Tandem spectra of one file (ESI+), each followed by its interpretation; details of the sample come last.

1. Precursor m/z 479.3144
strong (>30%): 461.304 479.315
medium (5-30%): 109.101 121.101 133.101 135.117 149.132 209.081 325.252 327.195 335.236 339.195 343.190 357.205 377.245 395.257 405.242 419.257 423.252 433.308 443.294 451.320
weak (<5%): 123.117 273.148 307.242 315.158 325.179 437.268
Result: The ion is C31H43O4+. This ion alone may not settle the call. Retention time: 5.7 min.
Fragment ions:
109.101 = C8H13+
121.101 = C9H13+
123.117 = C9H15+
133.101 = C10H13+
135.117 = C10H15+
149.132 = C11H17+
209.081 = C11H13O4+
273.148 = C17H21O3+
307.242 = C23H31+
315.158 = C19H23O4+
325.179 = C21H25O3+
325.252 = C23H33O+
327.195 = C21H27O3+
335.236 = C24H31O+
339.195 = C22H27O3+
343.190 = C21H27O4+
357.205 = C22H29O4+
377.245 = C26H33O2+
395.257 = C26H35O3+
405.242 = C27H33O3+
419.257 = C28H35O3+
423.252 = C27H35O4+
433.308 = C30H41O2+
437.268 = C28H37O4+
443.294 = C31H39O2+
451.320 = C30H43O3+
461.304 = C31H41O3+
479.315 = C31H43O4+ precursor

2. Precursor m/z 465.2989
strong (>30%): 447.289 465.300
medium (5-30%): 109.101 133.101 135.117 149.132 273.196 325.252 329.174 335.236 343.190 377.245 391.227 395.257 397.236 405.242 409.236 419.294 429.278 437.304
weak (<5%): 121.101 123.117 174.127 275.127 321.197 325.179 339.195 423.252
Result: The ion is C30H41O4+. Retention time: 5.2 min.
Fragment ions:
109.101 = C8H13+
121.101 = C9H13+
123.117 = C9H15+
133.101 = C10H13+
135.117 = C10H15+
149.132 = C11H17+
275.127 = C16H19O4+
325.179 = C21H25O3+
325.252 = C23H33O+
329.174 = C20H25O4+
335.236 = C24H31O+
339.195 = C22H27O3+
343.190 = C21H27O4+
377.245 = C26H33O2+
391.227 = C26H31O3+
395.257 = C26H35O3+
397.236 = C25H33O4+
405.242 = C27H33O3+
409.236 = C26H33O4+
419.294 = C29H39O2+
423.252 = C27H35O4+
429.278 = C30H37O2+
437.304 = C29H41O3+
447.289 = C30H39O3+
465.300 = C30H41O4+ precursor

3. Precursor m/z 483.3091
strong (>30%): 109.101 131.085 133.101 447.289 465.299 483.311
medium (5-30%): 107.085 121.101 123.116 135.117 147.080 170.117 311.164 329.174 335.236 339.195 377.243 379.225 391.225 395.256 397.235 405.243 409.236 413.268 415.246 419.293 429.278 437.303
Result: The ion is C30H43O5+. Retention time: 5.1 min.
Fragment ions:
107.085 = C8H11+
109.101 = C8H13+
121.101 = C9H13+
123.116 = C9H15+
131.085 = C10H11+
133.101 = C10H13+
135.117 = C10H15+
147.080 = C10H11O+
311.164 = C20H23O3+
329.174 = C20H25O4+
335.236 = C24H31O+
339.195 = C22H27O3+
379.225 = C25H31O3+
395.256 = C26H35O3+
397.235 = C25H33O4+
405.243 = C27H33O3+
409.236 = C26H33O4+
413.268 = C26H37O4+
415.246 = C25H35O5+
419.293 = C29H39O2+
429.278 = C30H37O2+
437.303 = C29H41O3+
447.289 = C30H39O3+
465.299 = C30H41O4+
483.311 = C30H43O5+ precursor

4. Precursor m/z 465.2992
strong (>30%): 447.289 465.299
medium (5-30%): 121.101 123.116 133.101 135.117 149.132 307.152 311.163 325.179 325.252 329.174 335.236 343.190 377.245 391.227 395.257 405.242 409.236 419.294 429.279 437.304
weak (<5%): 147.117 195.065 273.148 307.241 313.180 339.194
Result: The ion is C30H41O4+. Retention time: 5.9 min.
Fragment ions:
121.101 = C9H13+
123.116 = C9H15+
133.101 = C10H13+
135.117 = C10H15+
147.117 = C11H15+
149.132 = C11H17+
195.065 = C10H11O4+
273.148 = C17H21O3+
307.241 = C23H31+
311.163 = C20H23O3+
313.180 = C20H25O3+
325.179 = C21H25O3+
325.252 = C23H33O+
329.174 = C20H25O4+
335.236 = C24H31O+
339.194 = C22H27O3+
343.190 = C21H27O4+
377.245 = C26H33O2+
391.227 = C26H31O3+
395.257 = C26H35O3+
405.242 = C27H33O3+
409.236 = C26H33O4+
419.294 = C29H39O2+
429.279 = C30H37O2+
437.304 = C29H41O3+
447.289 = C30H39O3+
465.299 = C30H41O4+ precursor

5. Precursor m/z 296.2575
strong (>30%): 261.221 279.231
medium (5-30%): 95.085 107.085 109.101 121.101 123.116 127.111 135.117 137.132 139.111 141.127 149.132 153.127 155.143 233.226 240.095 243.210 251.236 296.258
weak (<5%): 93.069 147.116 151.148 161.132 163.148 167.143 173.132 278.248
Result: The ion is C18H34NO2+. Retention time: 5.0 min.
Fragment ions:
93.069 = C7H9+
95.085 = C7H11+
107.085 = C8H11+
109.101 = C8H13+
121.101 = C9H13+
123.116 = C9H15+
127.111 = C8H15O+
135.117 = C10H15+
137.132 = C10H17+
139.111 = C9H15O+
141.127 = C9H17O+
147.116 = C11H15+
149.132 = C11H17+
151.148 = C11H19+
153.127 = C10H17O+
155.143 = C10H19O+
161.132 = C12H17+
167.143 = C11H19O+
233.226 = C17H29+
243.210 = C18H27+
251.236 = C17H31O+
261.221 = C18H29O+
278.248 = C18H32NO+
279.231 = C18H31O2+
296.258 = C18H34NO2+ precursor

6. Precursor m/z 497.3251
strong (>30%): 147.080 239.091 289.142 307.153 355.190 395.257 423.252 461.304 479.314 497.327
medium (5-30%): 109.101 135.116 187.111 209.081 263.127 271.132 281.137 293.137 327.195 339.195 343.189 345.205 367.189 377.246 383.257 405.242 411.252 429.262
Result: The ion is C31H45O5+. Retention time: 5.9 min.
Fragment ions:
109.101 = C8H13+
135.116 = C10H15+
147.080 = C10H11O+
187.111 = C13H15O+
209.081 = C11H13O4+
239.091 = C12H15O5+
263.127 = C15H19O4+
271.132 = C17H19O3+
281.137 = C15H21O5+
289.142 = C17H21O4+
293.137 = C16H21O5+
307.153 = C17H23O5+
327.195 = C21H27O3+
339.195 = C22H27O3+
343.189 = C21H27O4+
345.205 = C21H29O4+
355.190 = C22H27O4+
367.189 = C23H27O4+
377.246 = C26H33O2+
383.257 = C25H35O3+
395.257 = C26H35O3+
411.252 = C26H35O4+
423.252 = C27H35O4+
429.262 = C26H37O5+
461.304 = C31H41O3+
479.314 = C31H43O4+
497.327 = C31H45O5+ precursor

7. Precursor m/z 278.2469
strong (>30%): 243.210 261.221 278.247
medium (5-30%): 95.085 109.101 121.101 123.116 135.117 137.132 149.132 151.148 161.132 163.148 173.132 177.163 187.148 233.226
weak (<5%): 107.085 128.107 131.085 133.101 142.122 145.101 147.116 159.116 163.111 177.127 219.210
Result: The ion is C18H32NO+. Retention time: 5.3 min.
Fragment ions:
95.085 = C7H11+
107.085 = C8H11+
109.101 = C8H13+
121.101 = C9H13+
123.116 = C9H15+
128.107 = C7H14NO+
135.117 = C10H15+
137.132 = C10H17+
147.116 = C11H15+
149.132 = C11H17+
151.148 = C11H19+
161.132 = C12H17+
163.148 = C12H19+
177.163 = C13H21+
219.210 = C16H27+
233.226 = C17H29+
243.210 = C18H27+
261.221 = C18H29O+
278.247 = C18H32NO+ precursor

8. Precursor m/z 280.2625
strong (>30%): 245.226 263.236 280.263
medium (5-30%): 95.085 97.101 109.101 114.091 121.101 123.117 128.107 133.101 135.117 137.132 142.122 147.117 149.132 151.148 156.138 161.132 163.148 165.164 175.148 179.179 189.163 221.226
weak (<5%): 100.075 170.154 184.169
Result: The ion is C18H34NO+. Retention time: 5.6 min.
Fragment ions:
95.085 = C7H11+
97.101 = C7H13+
100.075 = C5H10NO+
109.101 = C8H13+
114.091 = C6H12NO+
121.101 = C9H13+
123.117 = C9H15+
128.107 = C7H14NO+
133.101 = C10H13+
135.117 = C10H15+
137.132 = C10H17+
142.122 = C8H16NO+
147.117 = C11H15+
149.132 = C11H17+
151.148 = C11H19+
156.138 = C9H18NO+
163.148 = C12H19+
165.164 = C12H21+
170.154 = C10H20NO+
179.179 = C13H23+
184.169 = C11H22NO+
221.226 = C16H29+
245.226 = C18H29+
263.236 = C18H31O+
280.263 = C18H34NO+ precursor

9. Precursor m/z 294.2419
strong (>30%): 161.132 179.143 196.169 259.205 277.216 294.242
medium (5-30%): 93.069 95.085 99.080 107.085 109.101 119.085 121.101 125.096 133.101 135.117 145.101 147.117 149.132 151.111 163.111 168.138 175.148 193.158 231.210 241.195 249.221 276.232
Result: The ion is C18H32NO2+. Retention time: 5.1 min.
Fragment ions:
93.069 = C7H9+
95.085 = C7H11+
99.080 = C6H11O+
107.085 = C8H11+
109.101 = C8H13+
119.085 = C9H11+
121.101 = C9H13+
125.096 = C8H13O+
133.101 = C10H13+
135.117 = C10H15+
145.101 = C11H13+
147.117 = C11H15+
149.132 = C11H17+
151.111 = C10H15O+
161.132 = C12H17+
163.111 = C11H15O+
168.138 = C10H18NO+
175.148 = C13H19+
179.143 = C12H19O+
193.158 = C13H21O+
196.169 = C12H22NO+
231.210 = C17H27+
241.195 = C18H25+
249.221 = C17H29O+
259.205 = C18H27O+
276.232 = C18H30NO+
277.216 = C18H29O2+
294.242 = C18H32NO2+ precursor

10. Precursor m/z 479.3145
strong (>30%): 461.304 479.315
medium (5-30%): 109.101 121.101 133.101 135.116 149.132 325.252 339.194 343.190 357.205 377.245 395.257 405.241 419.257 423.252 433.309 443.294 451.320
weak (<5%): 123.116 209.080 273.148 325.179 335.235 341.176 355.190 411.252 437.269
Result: Tentative composition C31H43O4+. This ion alone may not settle the call. Retention time: 5.8 min.
Fragment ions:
109.101 = C8H13+
121.101 = C9H13+
123.116 = C9H15+
133.101 = C10H13+
135.116 = C10H15+
149.132 = C11H17+
209.080 = C11H13O4+
273.148 = C17H21O3+
325.179 = C21H25O3+
325.252 = C23H33O+
335.235 = C24H31O+
339.194 = C22H27O3+
343.190 = C21H27O4+
355.190 = C22H27O4+
357.205 = C22H29O4+
377.245 = C26H33O2+
395.257 = C26H35O3+
405.241 = C27H33O3+
411.252 = C26H35O4+
419.257 = C28H35O3+
423.252 = C27H35O4+
433.309 = C30H41O2+
437.269 = C28H37O4+
443.294 = C31H39O2+
451.320 = C30H43O3+
461.304 = C31H41O3+
479.315 = C31H43O4+ precursor

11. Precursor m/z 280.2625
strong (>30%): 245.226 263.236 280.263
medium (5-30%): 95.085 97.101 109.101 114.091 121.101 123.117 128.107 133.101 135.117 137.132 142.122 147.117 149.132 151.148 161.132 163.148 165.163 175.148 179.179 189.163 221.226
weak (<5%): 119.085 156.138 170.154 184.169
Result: The ion is C18H34NO+. Retention time: 5.9 min.
Fragment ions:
95.085 = C7H11+
97.101 = C7H13+
109.101 = C8H13+
114.091 = C6H12NO+
119.085 = C9H11+
121.101 = C9H13+
123.117 = C9H15+
128.107 = C7H14NO+
133.101 = C10H13+
135.117 = C10H15+
137.132 = C10H17+
142.122 = C8H16NO+
147.117 = C11H15+
149.132 = C11H17+
151.148 = C11H19+
156.138 = C9H18NO+
163.148 = C12H19+
165.163 = C12H21+
170.154 = C10H20NO+
179.179 = C13H23+
184.169 = C11H22NO+
221.226 = C16H29+
245.226 = C18H29+
263.236 = C18H31O+
280.263 = C18H34NO+ precursor

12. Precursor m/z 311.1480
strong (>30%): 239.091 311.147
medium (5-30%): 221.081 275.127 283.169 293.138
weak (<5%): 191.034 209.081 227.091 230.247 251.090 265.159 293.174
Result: The ion is C16H23O6+. Retention time: 5.1 min.
Fragment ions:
221.081 = C12H13O4+
227.091 = C11H15O5+
239.091 = C12H15O5+
275.127 = C16H19O4+
293.138 = C16H21O5+
311.147 = C16H23O6+ precursor

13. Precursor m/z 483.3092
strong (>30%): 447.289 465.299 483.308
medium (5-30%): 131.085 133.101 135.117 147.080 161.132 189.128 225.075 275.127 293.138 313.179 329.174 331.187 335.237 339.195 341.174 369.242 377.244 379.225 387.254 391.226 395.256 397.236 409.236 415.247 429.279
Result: The ion is C30H43O5+. Retention time: 5.8 min.
Fragment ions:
131.085 = C10H11+
133.101 = C10H13+
135.117 = C10H15+
147.080 = C10H11O+
161.132 = C12H17+
189.128 = C13H17O+
225.075 = C11H13O5+
275.127 = C16H19O4+
293.138 = C16H21O5+
313.179 = C20H25O3+
329.174 = C20H25O4+
335.237 = C24H31O+
339.195 = C22H27O3+
341.174 = C21H25O4+
369.242 = C24H33O3+
379.225 = C25H31O3+
395.256 = C26H35O3+
397.236 = C25H33O4+
409.236 = C26H33O4+
415.247 = C25H35O5+
429.279 = C30H37O2+
447.289 = C30H39O3+
465.299 = C30H41O4+
483.308 = C30H43O5+ precursor

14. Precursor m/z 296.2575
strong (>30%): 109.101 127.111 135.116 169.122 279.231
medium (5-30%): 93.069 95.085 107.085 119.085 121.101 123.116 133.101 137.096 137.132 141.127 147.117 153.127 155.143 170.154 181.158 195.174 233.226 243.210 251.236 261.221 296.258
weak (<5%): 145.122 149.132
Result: The ion is C18H34NO2+. Retention time: 5.9 min.
Fragment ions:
93.069 = C7H9+
95.085 = C7H11+
107.085 = C8H11+
109.101 = C8H13+
119.085 = C9H11+
121.101 = C9H13+
123.116 = C9H15+
127.111 = C8H15O+
133.101 = C10H13+
135.116 = C10H15+
137.096 = C9H13O+
137.132 = C10H17+
141.127 = C9H17O+
145.122 = C8H17O2+
147.117 = C11H15+
149.132 = C11H17+
153.127 = C10H17O+
155.143 = C10H19O+
169.122 = C10H17O2+
170.154 = C10H20NO+
181.158 = C12H21O+
195.174 = C13H23O+
233.226 = C17H29+
243.210 = C18H27+
251.236 = C17H31O+
261.221 = C18H29O+
279.231 = C18H31O2+
296.258 = C18H34NO2+ precursor

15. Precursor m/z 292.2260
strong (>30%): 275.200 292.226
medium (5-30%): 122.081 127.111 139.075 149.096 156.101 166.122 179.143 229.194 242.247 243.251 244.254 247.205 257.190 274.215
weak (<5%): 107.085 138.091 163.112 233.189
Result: The ion is C18H30NO2+. Retention time: 5.2 min.
Fragment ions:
127.111 = C8H15O+
138.091 = C8H12NO+
139.075 = C8H11O2+
149.096 = C10H13O+
156.101 = C8H14NO2+
163.112 = C11H15O+
166.122 = C10H16NO+
179.143 = C12H19O+
229.194 = C17H25+
233.189 = C16H25O+
247.205 = C17H27O+
257.190 = C18H25O+
274.215 = C18H28NO+
275.200 = C18H27O2+
292.226 = C18H30NO2+ precursor

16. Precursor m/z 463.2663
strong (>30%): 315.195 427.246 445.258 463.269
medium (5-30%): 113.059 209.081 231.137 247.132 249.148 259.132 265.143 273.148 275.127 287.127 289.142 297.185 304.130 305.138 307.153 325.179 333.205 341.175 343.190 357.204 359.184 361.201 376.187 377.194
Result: The ion is C26H39O7+. Retention time: 4.9 min.
Fragment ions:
113.059 = C6H9O2+
209.081 = C11H13O4+
231.137 = C15H19O2+
247.132 = C15H19O3+
249.148 = C15H21O3+
259.132 = C16H19O3+
265.143 = C15H21O4+
273.148 = C17H21O3+
275.127 = C16H19O4+
287.127 = C17H19O4+
289.142 = C17H21O4+
297.185 = C20H25O2+
304.130 = C17H20O5+•
305.138 = C17H21O5+
307.153 = C17H23O5+
315.195 = C20H27O3+
333.205 = C20H29O4+
343.190 = C21H27O4+
357.204 = C22H29O4+
359.184 = C21H27O5+
361.201 = C21H29O5+
376.187 = C21H28O6+•
377.194 = C21H29O6+
427.246 = C26H35O5+
445.258 = C26H37O6+
463.269 = C26H39O7+ precursor

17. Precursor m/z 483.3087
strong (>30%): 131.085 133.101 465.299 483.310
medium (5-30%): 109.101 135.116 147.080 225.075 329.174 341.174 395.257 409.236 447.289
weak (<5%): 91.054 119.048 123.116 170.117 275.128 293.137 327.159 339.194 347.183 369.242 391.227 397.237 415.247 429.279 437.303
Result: The ion is C30H43O5+. Retention time: 5.5 min.
Fragment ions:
109.101 = C8H13+
123.116 = C9H15+
131.085 = C10H11+
133.101 = C10H13+
135.116 = C10H15+
147.080 = C10H11O+
225.075 = C11H13O5+
293.137 = C16H21O5+
329.174 = C20H25O4+
341.174 = C21H25O4+
395.257 = C26H35O3+
397.237 = C25H33O4+
409.236 = C26H33O4+
415.247 = C25H35O5+
447.289 = C30H39O3+
465.299 = C30H41O4+
483.310 = C30H43O5+ precursor

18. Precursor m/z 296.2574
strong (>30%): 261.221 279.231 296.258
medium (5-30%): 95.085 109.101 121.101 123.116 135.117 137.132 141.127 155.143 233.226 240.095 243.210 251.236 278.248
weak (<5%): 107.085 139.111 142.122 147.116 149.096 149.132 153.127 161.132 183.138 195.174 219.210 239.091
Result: The ion is C18H34NO2+. Retention time: 5.2 min.
Fragment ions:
95.085 = C7H11+
107.085 = C8H11+
109.101 = C8H13+
121.101 = C9H13+
123.116 = C9H15+
135.117 = C10H15+
137.132 = C10H17+
141.127 = C9H17O+
153.127 = C10H17O+
155.143 = C10H19O+
233.226 = C17H29+
243.210 = C18H27+
251.236 = C17H31O+
261.221 = C18H29O+
278.248 = C18H32NO+
279.231 = C18H31O2+
296.258 = C18H34NO2+ precursor

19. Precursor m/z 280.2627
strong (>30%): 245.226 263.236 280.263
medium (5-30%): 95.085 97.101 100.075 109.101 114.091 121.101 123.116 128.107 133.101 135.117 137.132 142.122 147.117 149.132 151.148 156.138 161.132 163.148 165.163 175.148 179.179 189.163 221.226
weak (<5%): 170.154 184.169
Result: The ion is C18H34NO+. Retention time: 5.7 min.
Fragment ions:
95.085 = C7H11+
97.101 = C7H13+
100.075 = C5H10NO+
109.101 = C8H13+
114.091 = C6H12NO+
121.101 = C9H13+
123.116 = C9H15+
128.107 = C7H14NO+
133.101 = C10H13+
135.117 = C10H15+
137.132 = C10H17+
142.122 = C8H16NO+
147.117 = C11H15+
149.132 = C11H17+
151.148 = C11H19+
156.138 = C9H18NO+
163.148 = C12H19+
165.163 = C12H21+
170.154 = C10H20NO+
179.179 = C13H23+
184.169 = C11H22NO+
221.226 = C16H29+
245.226 = C18H29+
263.236 = C18H31O+
280.263 = C18H34NO+ precursor

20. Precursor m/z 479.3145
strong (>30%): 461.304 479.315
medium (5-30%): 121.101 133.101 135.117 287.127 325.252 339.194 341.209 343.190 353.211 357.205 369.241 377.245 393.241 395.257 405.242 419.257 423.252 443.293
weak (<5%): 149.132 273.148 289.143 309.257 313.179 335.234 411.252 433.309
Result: The ion is C31H43O4+. This ion alone may not settle the call. Retention time: 5.1 min.
Fragment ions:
121.101 = C9H13+
133.101 = C10H13+
135.117 = C10H15+
149.132 = C11H17+
273.148 = C17H21O3+
287.127 = C17H19O4+
289.143 = C17H21O4+
309.257 = C23H33+
313.179 = C20H25O3+
325.252 = C23H33O+
339.194 = C22H27O3+
341.209 = C22H29O3+
343.190 = C21H27O4+
353.211 = C23H29O3+
357.205 = C22H29O4+
369.241 = C24H33O3+
377.245 = C26H33O2+
393.241 = C26H33O3+
395.257 = C26H35O3+
405.242 = C27H33O3+
411.252 = C26H35O4+
419.257 = C28H35O3+
423.252 = C27H35O4+
433.309 = C30H41O2+
443.293 = C31H39O2+
461.304 = C31H41O3+
479.315 = C31H43O4+ precursor

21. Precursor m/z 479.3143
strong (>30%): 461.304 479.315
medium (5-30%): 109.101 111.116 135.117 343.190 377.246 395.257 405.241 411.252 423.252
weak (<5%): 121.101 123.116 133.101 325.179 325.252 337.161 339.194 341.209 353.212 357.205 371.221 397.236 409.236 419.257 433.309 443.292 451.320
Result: Tentative composition C31H43O4+. This ion alone may not settle the call. Retention time: 5.3 min.
Fragment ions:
109.101 = C8H13+
111.116 = C8H15+
121.101 = C9H13+
123.116 = C9H15+
133.101 = C10H13+
135.117 = C10H15+
325.179 = C21H25O3+
325.252 = C23H33O+
339.194 = C22H27O3+
341.209 = C22H29O3+
343.190 = C21H27O4+
357.205 = C22H29O4+
371.221 = C23H31O4+
377.246 = C26H33O2+
395.257 = C26H35O3+
397.236 = C25H33O4+
405.241 = C27H33O3+
409.236 = C26H33O4+
411.252 = C26H35O4+
419.257 = C28H35O3+
423.252 = C27H35O4+
433.309 = C30H41O2+
443.292 = C31H39O2+
451.320 = C30H43O3+
461.304 = C31H41O3+
479.315 = C31H43O4+ precursor

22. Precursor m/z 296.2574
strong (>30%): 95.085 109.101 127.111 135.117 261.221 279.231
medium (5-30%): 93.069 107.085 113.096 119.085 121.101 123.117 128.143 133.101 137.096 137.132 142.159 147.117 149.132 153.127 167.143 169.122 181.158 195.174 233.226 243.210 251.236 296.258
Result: The ion is C18H34NO2+. Retention time: 5.7 min.
Fragment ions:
93.069 = C7H9+
95.085 = C7H11+
107.085 = C8H11+
109.101 = C8H13+
113.096 = C7H13O+
119.085 = C9H11+
121.101 = C9H13+
123.117 = C9H15+
127.111 = C8H15O+
128.143 = C8H18N+
133.101 = C10H13+
135.117 = C10H15+
137.096 = C9H13O+
137.132 = C10H17+
142.159 = C9H20N+
147.117 = C11H15+
149.132 = C11H17+
153.127 = C10H17O+
167.143 = C11H19O+
169.122 = C10H17O2+
181.158 = C12H21O+
195.174 = C13H23O+
233.226 = C17H29+
243.210 = C18H27+
251.236 = C17H31O+
261.221 = C18H29O+
279.231 = C18H31O2+
296.258 = C18H34NO2+ precursor

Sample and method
Source given for the study: soil microbial community
Instrument: LTQ Orbitrap Velos Pro
Treatment: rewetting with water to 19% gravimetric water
Material: arid grassland soil
Method: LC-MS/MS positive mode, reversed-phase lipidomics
Time: 10 min after wet-up
Project: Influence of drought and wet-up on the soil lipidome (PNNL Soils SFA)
